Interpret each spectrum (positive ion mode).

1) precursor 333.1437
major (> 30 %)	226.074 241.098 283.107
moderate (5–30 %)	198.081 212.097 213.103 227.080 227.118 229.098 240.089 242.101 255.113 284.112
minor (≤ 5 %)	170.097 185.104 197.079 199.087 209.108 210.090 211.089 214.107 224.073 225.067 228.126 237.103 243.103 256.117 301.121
Likely formula C17H20N2O5 ([M+H]+, ion C17H21N2O5+). tR 3.7 min.

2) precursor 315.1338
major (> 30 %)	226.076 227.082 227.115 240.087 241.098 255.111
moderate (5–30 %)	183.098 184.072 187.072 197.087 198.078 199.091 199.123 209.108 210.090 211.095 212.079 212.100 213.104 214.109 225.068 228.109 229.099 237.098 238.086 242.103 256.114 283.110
Likely formula C17H18N2O4 ([M+H]+, ion C17H19N2O4+). tR 4.2 min.

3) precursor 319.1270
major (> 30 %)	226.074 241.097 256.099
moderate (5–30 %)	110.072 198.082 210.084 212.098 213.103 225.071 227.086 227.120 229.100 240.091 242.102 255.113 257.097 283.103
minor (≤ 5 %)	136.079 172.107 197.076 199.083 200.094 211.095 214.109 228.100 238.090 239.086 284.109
Likely formula C16H18N2O5 ([M+H]+, ion C16H19N2O5+). tR 3.3 min.
Chance of each structure for C16H18N2O5 [M+H]+: C=CC1=C(C)C(O)(C=C2NC(=O)C(CCC(=O)O)=C2C)NC1=O: 0.09 | C=CC1=C(C)C(=O)NC1(O)C=C1NC(=O)C(CCC(=O)O)=C1C: 0.08 | C=CC1=C(C)C(=O)NC1=CC1(O)NC(=O)C(CCC(=O)O)=C1C: 0.05 | not listed: 0.78

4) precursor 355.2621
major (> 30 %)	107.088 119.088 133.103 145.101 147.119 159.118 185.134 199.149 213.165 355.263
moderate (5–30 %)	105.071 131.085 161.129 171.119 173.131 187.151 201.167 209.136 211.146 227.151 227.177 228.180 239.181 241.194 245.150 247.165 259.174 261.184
Composition C24H35O2+; not identified further. Class: Steroids and steroid derivatives. tR 5.0 min.

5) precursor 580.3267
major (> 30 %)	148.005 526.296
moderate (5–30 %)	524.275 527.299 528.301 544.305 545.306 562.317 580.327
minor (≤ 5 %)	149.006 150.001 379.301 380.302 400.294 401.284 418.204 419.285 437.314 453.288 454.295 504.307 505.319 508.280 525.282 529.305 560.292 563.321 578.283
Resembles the [M+Na]+ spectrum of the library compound (CC(CCC(O)C(C)C(=O)NCCS(=O)(=O)O)C1CCC2C3C(O)CC4CC(O)CCC4(C)C3CC(O)C12C, m/z 596.3228); the precursor differs by -O. Formula C29H51NO7S, [M+Na]+. Likely change: one oxygen fewer (a deoxy form). The scaffold is a hypothesis. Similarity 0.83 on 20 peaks. tR 4.9 min.

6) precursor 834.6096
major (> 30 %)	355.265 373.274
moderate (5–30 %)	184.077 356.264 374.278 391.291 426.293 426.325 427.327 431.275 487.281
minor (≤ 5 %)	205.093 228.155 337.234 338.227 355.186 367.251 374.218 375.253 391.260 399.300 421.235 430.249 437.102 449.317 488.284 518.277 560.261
Composition C48H84NO10+; not identified further. Class: Steroids and steroid derivatives. tR 5.0 min.

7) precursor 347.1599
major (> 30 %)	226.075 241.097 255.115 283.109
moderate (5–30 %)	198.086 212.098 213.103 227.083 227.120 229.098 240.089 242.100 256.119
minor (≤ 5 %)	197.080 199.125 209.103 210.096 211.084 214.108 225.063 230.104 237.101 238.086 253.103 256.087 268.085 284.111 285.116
Likely formula C18H22N2O5 ([M+H]+, ion C18H23N2O5+). tR 4.2 min.

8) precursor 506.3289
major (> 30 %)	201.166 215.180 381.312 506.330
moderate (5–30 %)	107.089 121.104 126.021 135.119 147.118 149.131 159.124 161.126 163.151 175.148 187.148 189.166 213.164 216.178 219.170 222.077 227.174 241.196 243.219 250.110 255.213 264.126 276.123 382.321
Level 3: related to the [M+H-2H2O]+ ion of Taurodeoxycholic acid, CC(CCC(=O)NCCS(=O)(=O)O)C1CCC2C3CCC4CC(O)CCC4(C)C3CC(O)C12C, with +C3H6 (+42.0470 Da). That gives C29H48NO4S+. The link is tentative. tR 5.1 min.

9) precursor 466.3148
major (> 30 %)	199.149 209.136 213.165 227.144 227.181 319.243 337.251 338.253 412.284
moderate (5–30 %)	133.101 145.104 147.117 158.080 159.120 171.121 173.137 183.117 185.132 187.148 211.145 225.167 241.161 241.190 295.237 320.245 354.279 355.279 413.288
[M+H]+, C26H43NO6, CC(CCC(=O)NCC(=O)O)C1CCC2C3C(O)CC4CC(O)CCC4(C)C3CC(O)C12C, glycocholic acid [level 2] Isomers are not excluded. tR 4.6 min.

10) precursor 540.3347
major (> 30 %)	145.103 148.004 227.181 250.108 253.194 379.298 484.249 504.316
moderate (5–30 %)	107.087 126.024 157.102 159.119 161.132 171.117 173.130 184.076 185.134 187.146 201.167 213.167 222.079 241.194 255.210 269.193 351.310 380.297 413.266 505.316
Composition C29H50NO6S+; not identified further. tR 4.9 min.
Chance of each structure for C29H51NO7S [M+H-H2O]+: CC(CCCC(C)C1CCC2C3C(O)CC4CC(O)CCC4(C)C3CC(O)C12C)C(=O)NCCS(=O)(=O)O: 0.26 | not listed: 0.74

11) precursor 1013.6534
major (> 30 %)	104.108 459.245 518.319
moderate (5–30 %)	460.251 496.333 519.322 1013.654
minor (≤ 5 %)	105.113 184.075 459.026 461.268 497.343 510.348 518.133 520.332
Composition C48H100N2NaO14P2+; not identified further. Class: Glycerophospholipids. tR 5.9 min.

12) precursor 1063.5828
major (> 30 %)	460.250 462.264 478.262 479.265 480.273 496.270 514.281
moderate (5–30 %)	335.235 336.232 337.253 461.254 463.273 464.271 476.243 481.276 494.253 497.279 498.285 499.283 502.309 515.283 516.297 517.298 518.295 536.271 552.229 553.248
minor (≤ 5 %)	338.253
Composition C52H91N2O16S2+; not identified further. Class: Steroids and steroid derivatives. Another ion of the same compound would help confirm this. tR 3.9 min.

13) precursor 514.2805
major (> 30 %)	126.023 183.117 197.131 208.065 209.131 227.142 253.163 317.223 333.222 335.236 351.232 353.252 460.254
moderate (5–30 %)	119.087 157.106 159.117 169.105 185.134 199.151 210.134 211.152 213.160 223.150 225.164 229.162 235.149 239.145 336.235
Composition C26H44NO7S+; not identified further. tR 3.5 min.

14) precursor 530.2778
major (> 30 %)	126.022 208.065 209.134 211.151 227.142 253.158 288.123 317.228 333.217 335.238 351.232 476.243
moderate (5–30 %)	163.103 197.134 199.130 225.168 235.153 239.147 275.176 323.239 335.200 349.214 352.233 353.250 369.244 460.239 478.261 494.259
Likely formula C26H43NO8S ([M+H]+, ion C26H44NO8S+). Class: Steroids and steroid derivatives. tR 3.6 min.
Chance of each structure for C26H43NO8S [M+H]+: CC(C=CC(=O)NCCS(=O)(=O)O)C1CCC2C3C(O)C(O)C4CC(O)CCC4(C)C3CC(O)C12C: 0.10 | not listed: 0.90

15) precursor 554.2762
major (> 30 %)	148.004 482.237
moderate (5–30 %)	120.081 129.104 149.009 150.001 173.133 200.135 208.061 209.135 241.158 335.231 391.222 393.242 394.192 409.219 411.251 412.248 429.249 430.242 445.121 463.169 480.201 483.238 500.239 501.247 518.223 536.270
Likely formula C26H45NO8S ([M+Na]+, ion C26H45NNaO8S+). Class: Steroids and steroid derivatives. tR 3.5 min.
Chance of each structure for C26H45NO8S [M+Na]+: CC(CCC(=O)NCCS(=O)(=O)O)C1CCC2C3C(O)CC4C(O)C(O)CCC4(C)C3CC(O)C12C: 0.06 | CC(CCC(=O)NCCS(=O)(=O)O)C1CCC2(O)C3C(O)CC4CC(O)CC(O)C4(C)C3CCC12C: 0.06 | CC(CCC(=O)NCCS(=O)(=O)O)C1CCC2C3C(O)C(O)C4CC(O)CCC4(C)C3CC(O)C12C (in silico): 0.05 | CC12CCC(O)CC1CC(O)C1C2CC(O)C2(C)C(C(CO)CCC(=O)NCCS(=O)(=O)O)CCC12 (in silico): 0.03 | not listed: 0.80

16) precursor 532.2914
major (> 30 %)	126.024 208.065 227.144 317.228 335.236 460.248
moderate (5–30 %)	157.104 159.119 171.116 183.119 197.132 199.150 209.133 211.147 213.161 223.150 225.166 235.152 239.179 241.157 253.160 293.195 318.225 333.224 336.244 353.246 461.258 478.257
Likely formula C26H45NO8S ([M+H]+, ion C26H46NO8S+). Class: Steroids and steroid derivatives. tR 3.5 min.
Chance of each structure for C26H45NO8S [M+H]+: CC(CCC(=O)NCCS(=O)(=O)O)C1CCC2(O)C3C(O)CC4CC(O)CC(O)C4(C)C3CCC12C: 0.04 | CC(CCC(=O)NCCS(=O)(=O)O)C1CCC2C3C(O)C(O)C4CC(O)CCC4(C)C3CC(O)C12C (in silico): 0.03 | CC(CCC(=O)NCCS(=O)(=O)O)C1CCC2C3C(O)CC4CC(O)CC(O)C4(C)C3CC(O)C12C (in silico): 0.03 | not listed: 0.90

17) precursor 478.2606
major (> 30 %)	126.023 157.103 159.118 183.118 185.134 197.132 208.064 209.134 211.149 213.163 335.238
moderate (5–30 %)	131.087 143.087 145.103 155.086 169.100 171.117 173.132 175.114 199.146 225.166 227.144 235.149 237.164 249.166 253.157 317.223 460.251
Composition C26H40NO5S+; not identified further. Class: Steroids and steroid derivatives. tR 3.6 min.

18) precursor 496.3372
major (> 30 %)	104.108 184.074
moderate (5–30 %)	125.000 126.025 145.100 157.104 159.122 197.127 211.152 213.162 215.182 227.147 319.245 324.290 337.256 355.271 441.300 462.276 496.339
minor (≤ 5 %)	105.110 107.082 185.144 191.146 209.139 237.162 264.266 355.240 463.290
[M+H]+ of LPC 16:0, C24H50NO7P (rule-based lipid annotation). tR 5.2 min.

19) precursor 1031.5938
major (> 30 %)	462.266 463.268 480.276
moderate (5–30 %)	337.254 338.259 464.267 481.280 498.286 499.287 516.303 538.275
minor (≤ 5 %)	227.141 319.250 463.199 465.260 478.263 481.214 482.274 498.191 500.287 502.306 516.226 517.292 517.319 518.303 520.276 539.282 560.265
Composition C52H91N2O14S2+; not identified further. Class: Steroids and steroid derivatives. tR 4.5 min.
Chance of each structure for C26H45NO7S [2M+H]+: Taurocholic acid, CC(CCC(=O)NCCS(=O)(=O)O)C1CCC2C3C(O)CC4CC(O)CCC4(C)C3CC(O)C12C: 0.30 | CC1CC(O)CC2CC(O)C3C(CC(O)C4(C)C(C(C)CCC(=O)NCCS(=O)(=O)O)CCC34)C12: 0.03 | not listed: 0.67

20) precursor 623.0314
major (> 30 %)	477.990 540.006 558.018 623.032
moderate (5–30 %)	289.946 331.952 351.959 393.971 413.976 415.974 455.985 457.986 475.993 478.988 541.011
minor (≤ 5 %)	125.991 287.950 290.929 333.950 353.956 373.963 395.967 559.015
No annotation. tR 3.6 min.

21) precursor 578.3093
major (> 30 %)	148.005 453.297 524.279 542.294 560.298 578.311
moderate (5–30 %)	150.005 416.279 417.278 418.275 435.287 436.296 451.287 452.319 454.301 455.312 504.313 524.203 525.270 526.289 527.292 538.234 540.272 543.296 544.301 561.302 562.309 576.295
Likely formula C29H49NO7S ([M+Na]+, ion C29H49NNaO7S+). tR 4.9 min.

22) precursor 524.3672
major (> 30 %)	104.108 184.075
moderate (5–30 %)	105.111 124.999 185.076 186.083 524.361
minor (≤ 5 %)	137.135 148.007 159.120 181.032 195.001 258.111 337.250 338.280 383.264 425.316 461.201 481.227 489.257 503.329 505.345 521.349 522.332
LPC 18:0, C26H54NO7P, [M+H]+; lysophosphatidylcholine by its class-specific fragments. Branching and the place of the chain on the backbone are not determined. tR 5.7 min.

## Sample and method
Source given for the study: animalia
MS platform: maXis
Preparation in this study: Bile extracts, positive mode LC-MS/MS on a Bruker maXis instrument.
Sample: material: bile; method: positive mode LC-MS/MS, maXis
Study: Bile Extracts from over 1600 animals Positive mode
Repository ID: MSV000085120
